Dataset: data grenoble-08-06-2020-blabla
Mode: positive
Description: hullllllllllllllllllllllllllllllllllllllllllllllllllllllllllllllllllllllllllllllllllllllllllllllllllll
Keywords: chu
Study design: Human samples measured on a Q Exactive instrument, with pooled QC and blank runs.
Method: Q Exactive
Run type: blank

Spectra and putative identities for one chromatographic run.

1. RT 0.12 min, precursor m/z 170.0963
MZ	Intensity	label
55.935	1.3
65.039	1.4	C5H5+
83.071	0.9
92.050	12.0	C6H6N+ (loss of C6H6)
93.058	16.0	C6H7N+•
102.948	1.0
107.960	4.5
118.963	1.0
124.112	1.3
128.951	4.5
129.063	0.8
146.961	4.3
146.982	0.9
160.032	1.0
170.096	100.0	C12H12N+ (precursor)
Annotation?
The ion is C12H12N+. Class: Benzene and substituted derivatives. Estimated probability 1.00.

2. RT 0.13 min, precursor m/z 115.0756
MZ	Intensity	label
55.019	8.9	C3H3O+ (loss of C3H8O)
55.055	11.9	C4H7+ (loss of C2H4O2)
57.034	4.3	C3H5O+ (loss of C3H6O)
58.066	2.9
59.050	12.9	C3H7O+ (loss of C3H4O)
64.017	2.5
69.034	12.3	C4H5O+ (loss of C2H6O)
69.071	100.0	C5H9+ (loss of CH2O2)
70.066	16.5
71.050	3.4
72.045	2.8
72.938	4.6
73.029	5.9	C3H5O2+ (loss of C3H6)
73.065	20.7	C4H9O+ (loss of C2H2O)
73.938	3.2
78.950	4.1
79.055	4.7	C6H7+ (loss of 2 H2O)
81.065	2.8
87.008	3.6
87.044	18.8	C4H7O2+ (loss of C2H4)
87.056	8.6
87.092	6.0
88.076	7.5
93.037	11.1
97.029	6.5
97.065	46.5	C6H9O+ (loss of H2O)
105.004	3.3
115.076	14.2	C6H11O2+ (precursor)
Which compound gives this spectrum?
Formula C6H10O2 ([M+H]+), rings plus double bonds: 2. No structure assigned.

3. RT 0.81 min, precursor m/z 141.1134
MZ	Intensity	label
58.066	10.2	C3H8N+ (loss of C3H5N3)
69.017	1.9
71.061	9.4	C3H7N2+ (loss of C3H6N2)
85.077	45.2	C4H9N2+ (loss of C2H4N2)
98.072	22.2	C4H8N3+ (loss of C2H5N)
112.087	89.1	C5H10N3+ (loss of CH3N)
113.964	2.4
141.113	100.0	C6H13N4+ (precursor)
Annotation?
Neutral formula C6H12N4 ([M+H]+); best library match Methenamine, SMILES C1N2CN3CN(C2)CN1C3. Compound class: Organoheterocyclic compounds > Triazinanes.

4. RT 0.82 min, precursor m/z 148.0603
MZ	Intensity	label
56.050	5.9	C3H6N+ (loss of C2H4O4)
84.045	100.0	C4H6NO+ (loss of CH2O2 + H2O)
84.960	4.5
88.040	4.1	C3H6NO2+ (loss of C2H4O2)
88.076	9.0
102.055	36.5	C4H8NO2+ (loss of CH2O2)
107.906	4.7
130.029	10.7
130.050	26.9	C5H8NO3+ (loss of H2O)
130.086	7.8
143.927	5.9
148.060	12.3	C5H10NO4+ (precursor)
Identity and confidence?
glutamic acid, NC(CCC(=O)O)C(=O)O; C5H9NO4, [M+H]+. No standard was run. Class: Carboxylic acids and derivatives. Estimated probability 0.91.
Structure candidates for C5H9NO4 [M+H]+, most likely first: glutamic acid, NC(CCC(=O)O)C(=O)O: 0.91; none of these: 0.09

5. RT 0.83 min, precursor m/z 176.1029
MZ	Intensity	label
55.935	4.4
70.066	73.6	C4H8N+
97.008	4.1
106.992	3.9
113.071	63.1	C5H9N2O+ (loss of CH5NO2)
114.055	12.2	C5H8NO2+ (loss of CH6N2O)
115.087	17.2	C5H11N2O+ (loss of CH3NO2)
116.071	9.7	C5H10NO2+ (piece *CCCC(N)C(=O)O)
125.003	12.6
128.951	4.9
135.945	2.5
141.066	2.2	C6H9N2O2+ (loss of H2O + NH3)
146.961	6.3
153.956	2.8
158.002	2.7
159.076	100.0	C6H11N2O3+ (loss of NH3)
176.103	4.3	C6H14N3O3+ (precursor)
Annotation?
Level 2: Citrulline | C6H13N3O3 | [M+H]+ | NC(=O)NCCCC(N)C(=O)O. Class: Organic acids and derivatives > Carboxylic acids and derivatives.

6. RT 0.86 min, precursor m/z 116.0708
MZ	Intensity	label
70.066	100.0	C4H8N+ (loss of CH2O2)
80.946	3.0
88.076	5.3	C4H10NO+ (loss of CO)
93.037	3.2
116.071	28.8	C5H10NO2+ (precursor)
Which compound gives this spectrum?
The ion is C5H10NO2+. Possibly formed in the source. Estimated probability 1.00.

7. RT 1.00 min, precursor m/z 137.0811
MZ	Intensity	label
55.055	10.3	C4H7+ (loss of CH6O4)
55.935	5.5
56.936	8.4
56.943	5.6
67.055	5.9
71.050	100.0	C4H7O+ (loss of CH6O3)
72.938	15.8
79.055	5.5
81.070	14.7
83.050	24.9	C5H7O+ (loss of 3 H2O)
89.060	6.6	C4H9O2+ (loss of CH4O2)
90.948	37.8
91.055	11.3
93.070	7.4
95.050	5.8
95.086	7.3
101.060	8.4	C5H9O2+ (loss of 2 H2O)
108.959	8.8
109.065	17.5
109.101	5.9
114.971	9.2
118.943	6.7
119.049	4.8
119.070	27.0	C5H11O3+ (loss of H2O)
What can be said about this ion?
Ion C5H13O4+, likely [M+H]+ of C5H12O4; structure open. Class: Organooxygen compounds. Estimated probability 0.99.
Structure candidates for C5H12O4 [M+H]+, most likely first: Pentaerythritol, OCC(CO)(CO)CO: 0.32; 2-(hydroxymethyl)-2-methylpropane-1,1,3-triol, CC(CO)(CO)C(O)O: 0.06; none of these: 0.62

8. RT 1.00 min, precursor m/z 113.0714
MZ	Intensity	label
57.034	2.6
67.055	4.4
69.034	2.4
71.050	2.8
72.938	6.0
85.065	2.9
90.948	2.4
95.061	100.0	C5H7N2+ (loss of H2O)
113.071	26.9	C5H9N2O+ (precursor)
Which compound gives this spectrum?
Ion C5H9N2O+, likely [M+H]+ of C5H8N2O; structure open. Class: Azoles. Estimated probability 0.95.
Structure candidates for C5H8N2O [M+H]+, most likely first: OCCc1c[nH]cn1: 0.25; none of these: 0.75

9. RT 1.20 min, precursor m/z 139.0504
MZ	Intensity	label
79.055	1.5
80.946	2.2
83.050	1.5
93.045	12.8	C5H5N2+ (loss of CH2O2)
93.070	2.4
95.061	15.2	C5H7N2+ (loss of CO2)
97.040	2.1	C4H5N2O+ (loss of C2H2O)
97.065	2.1
115.970	5.2
116.966	12.0
121.040	69.9	C6H5N2O+ (loss of H2O)
139.050	100.0	C6H7N2O2+ (precursor)
Annotation?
Neutral formula C6H6N2O2 ([M+H]+); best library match Urocanic acid, SMILES O=C(O)C=Cc1c[nH]cn1. Isomers are not excluded. Belongs to Organoheterocyclic compounds / Azoles.

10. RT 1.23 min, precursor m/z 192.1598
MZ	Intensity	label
55.055	2.2
55.935	1.6
56.050	1.9
58.066	2.1
59.050	10.4	C3H7O+
69.071	2.3
70.066	2.8
81.070	3.3	C6H9+
86.061	1.4
96.081	2.2	C6H10N+ (loss of C3H12O3)
98.097	35.2	C6H12N+ (loss of C3H10O3)
114.092	2.8	C6H12NO+ (loss of C3H10O2)
116.107	10.0	C6H14NO+ (loss of C3H8O2)
138.127	1.5
156.138	16.4	C9H18NO+ (loss of 2 H2O)
174.149	64.6	C9H20NO2+ (loss of H2O)
192.160	100.0	C9H22NO3+ (precursor)
What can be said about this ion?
Neutral formula C9H21NO3 ([M+H]+); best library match Triisopropanolamine, SMILES CC(O)CN(CC(C)O)CC(C)O. No standard was run, so an isomer is possible.

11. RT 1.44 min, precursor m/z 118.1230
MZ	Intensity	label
72.082	17.0	C4H10N+ (loss of C2H6O)
86.097	100.0	C5H12N+ (loss of CH4O)
100.113	7.4	C6H14N+ (loss of H2O)
101.120	17.9
118.123	48.4	C6H16NO+ (precursor)
Annotation?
The ion is C6H16NO+. Estimated probability 0.94.
Structure candidates for C6H15NO [M+H]+, most likely first: N,N-diethylethanamine oxide, CC[N+]([O-])(CC)CC: 0.34; none of these: 0.66

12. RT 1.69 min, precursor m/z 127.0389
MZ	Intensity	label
53.039	10.2	C4H5+ (loss of C2H2O3)
55.018	2.0
57.034	3.4	C3H5O+ (loss of C3H2O2)
71.050	4.8	C4H7O+ (loss of C2O2)
81.034	37.7	C5H5O+ (loss of CH2O2)
81.070	10.9
85.028	2.7	C4H5O2+ (loss of C2H2O)
85.065	2.6
99.044	3.2	C5H7O2+ (loss of CO)
109.028	100.0	C6H5O2+ (loss of H2O)
109.065	2.7
109.101	2.1
127.039	78.9	C6H7O3+ (precursor)
Identity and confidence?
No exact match. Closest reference: 3,4-dihydroxyphenylglycol, OCC(O)c1ccc(O)c(O)c1 ([M+H-H2O]+ 153.0546), shifted by -26.0157 (-C2H2). That gives C6H7O3+. The scaffold is a hypothesis.

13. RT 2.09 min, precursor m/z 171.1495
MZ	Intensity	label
55.055	15.5	C4H7+
57.071	1.9
67.055	1.9
69.071	6.6	C5H9+
71.050	2.0
71.930	2.2
72.045	62.7	C3H6NO+ (loss of C6H13N)
72.938	1.9
78.998	1.9
79.055	2.8	C6H7+ (loss of C3H12N2O)
81.071	2.0
83.086	20.6	C6H11+ (loss of C3H8N2O)
89.072	67.8	C3H9N2O+ (loss of C6H10)
89.941	5.7
93.071	3.7	C7H9+ (loss of C2H10N2O)
97.008	10.0
97.065	4.3	C6H9O+ (loss of C3H10N2)
97.102	2.4
107.086	4.7	C8H11+ (loss of CH8N2O)
107.951	3.8
109.959	2.4
111.044	3.4
120.024	5.5
125.060	2.1
125.096	4.1	C8H13O+ (loss of CH6N2)
125.961	6.9
130.008	5.6
130.017	2.3
130.967	7.2
135.117	1.9
141.970	3.2
148.019	11.3
148.977	24.8
153.091	4.1
153.127	2.0
171.149	100.0	C9H19N2O+ (precursor)
What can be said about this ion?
Ion C9H19N2O+, likely [M+H]+ of C9H18N2O; structure open. Estimated probability 0.94.
Structure candidates for C9H18N2O [M+H]+, most likely first: 3-Cyclohexyl-1,1-dimethylurea, CN(C)C(=O)NC1CCCCC1: 0.26; none of these: 0.74

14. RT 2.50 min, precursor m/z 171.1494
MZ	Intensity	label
55.055	13.5	C4H7+
57.071	1.7
67.055	2.5
69.071	6.1	C5H9+
71.930	1.8
72.045	60.0	C3H6NO+ (loss of C6H13N)
78.998	1.9
79.055	3.1	C6H7+ (loss of C3H12N2O)
81.070	3.0	C6H9+ (loss of C3H10N2O)
82.934	1.9
83.050	1.8
83.086	17.2	C6H11+ (loss of C3H8N2O)
88.953	1.9
89.072	67.6	C3H9N2O+ (loss of C6H10)
89.940	4.5
93.070	3.4	C7H9+ (loss of C2H10N2O)
95.086	2.7	C7H11+ (loss of C2H8N2O)
97.008	10.3
97.065	2.5
97.102	2.0
107.086	5.0	C8H11+ (loss of CH8N2O)
107.951	3.5
109.959	2.5
111.044	3.9
111.081	2.3
120.024	4.8
125.060	2.3
125.096	3.4	C8H13O+ (loss of CH6N2)
125.961	5.3
130.008	4.1
130.967	7.2
141.971	4.6
148.019	14.4
148.977	22.2
153.091	2.5
171.149	100.0	C9H19N2O+ (precursor)
What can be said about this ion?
Ion C9H19N2O+, likely [M+H]+ of C9H18N2O; structure open. Estimated probability 0.94.
Structure candidates for C9H18N2O [M+H]+, most likely first: 3-Cyclohexyl-1,1-dimethylurea, CN(C)C(=O)NC1CCCCC1: 0.26; none of these: 0.74

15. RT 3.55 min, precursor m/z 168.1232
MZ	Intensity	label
50.980	2.1
67.936	2.1
69.013	3.2
80.946	7.7
81.070	2.3
84.960	5.8
89.060	100.0	C4H9O2+ (loss of C2H9NO2)
105.963	23.4
107.049	11.4
107.071	4.7	C4H11O3+ (loss of C2H7NO)
116.966	32.1
126.955	2.8
133.086	8.1	C6H13O3+ (loss of H2O + NH3)
139.982	20.2
140.952	2.5
144.962	7.6
146.030	3.0
149.953	2.5
151.096	44.5	C6H15O4+ (loss of NH3)
154.969	7.9
Identity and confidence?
Ion C6H18NO4+, likely [M+NH4]+ of C6H14O4; structure open. Class: Organooxygen compounds. Estimated probability 0.99.
Structure candidates for C6H14O4 [M+NH4]+, most likely first: Triethylene glycol, OCCOCCOCCO: 0.55; none of these: 0.45

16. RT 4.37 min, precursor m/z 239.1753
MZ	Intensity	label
57.071	2.9	C4H9+
58.066	4.8	C3H8N+
67.055	2.0
81.071	8.3	C6H9+
84.081	2.2	C5H10N+
93.070	1.4
95.086	3.7	C7H11+
100.040	1.7
110.097	2.1	C7H12N+
123.117	52.1	C9H15+
140.107	3.4	C8H14NO+ (loss of C5H9NO)
148.075	1.7
151.123	3.0	C9H15N2+ (loss of C4H8O2)
166.086	35.7	C9H12NO2+ (loss of C4H11N)
169.134	2.8	C9H17N2O+ (loss of C4H6O)
181.133	6.5	C10H17N2O+ (loss of C3H6O)
210.160	2.5
222.148	1.3
239.175	100.0	C13H23N2O2+ (precursor)
Annotation?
Ion C13H23N2O2+, likely [M+H]+ of C13H22N2O2; structure open. Estimated probability 0.97.
Structure candidates for C13H22N2O2 [M+H]+, most likely first: 1-(2,2,6,6-tetramethylpiperidin-4-yl)pyrrolidine-2,5-dione, CC1(C)CC(N2C(=O)CCC2=O)CC(C)(C)N1: 0.49; 1-(2,2,6,6-tetramethylpiperidin-4-yl)pyrrolidine-2,4-dione, CC1(C)CC(N2CC(=O)CC2=O)CC(C)(C)N1: 0.12; 3-(2,2,6,6-tetramethylpiperidin-4-yl)pyrrolidine-2,5-dione, CC1(C)CC(C2CC(=O)NC2=O)CC(C)(C)N1: 0.04; none of these: 0.35

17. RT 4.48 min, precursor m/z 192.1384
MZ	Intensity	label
58.066	17.3	C3H8N+
60.082	2.0
105.070	35.9	C8H9+ (loss of C4H9NO)
107.960	11.6
117.966	3.2
123.965	4.6
128.019	5.8
133.065	60.9	C9H9O+ (loss of C3H9N)
139.982	3.4
140.982	2.4
144.962	2.0
146.030	3.3
167.977	3.7
168.940	6.2
168.978	9.4
169.034	2.9
169.960	4.2
192.138	100.0	C12H18NO+ (precursor)
What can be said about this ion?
The ion is C12H18NO+. Estimated probability 0.91.
Structure candidates for C12H18NO [M]+, most likely first: (4-acetylphenyl)methyl-trimethylazanium, CC(=O)c1ccc(C[N+](C)(C)C)cc1: 0.30; none of these: 0.70

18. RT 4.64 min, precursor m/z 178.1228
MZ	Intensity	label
55.935	1.7
56.935	1.8
58.066	24.0	C3H8N+
59.074	2.1
88.022	25.7
91.055	29.2	C7H7+ (loss of C4H9NO)
119.049	56.5	C8H7O+ (loss of C3H9N)
127.007	2.2
147.963	1.6
155.975	5.2
178.122	100.0	C11H16NO+ (precursor)
Annotation?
The ion is C11H16NO+. Estimated probability 1.00.
Structure candidates for C11H16NO [M]+, most likely first: (3-formylphenyl)methyl-trimethylazanium, C[N+](C)(C)Cc1cccc(C=O)c1: 0.28; (2-formylphenyl)methyl-trimethylazanium, C[N+](C)(C)Cc1ccccc1C=O: 0.27; trimethyl(phenacyl)azanium, C[N+](C)(C)CC(=O)c1ccccc1: 0.16; (4-formylphenyl)methyl-trimethylazanium, C[N+](C)(C)Cc1ccc(C=O)cc1: 0.04; none of these: 0.25
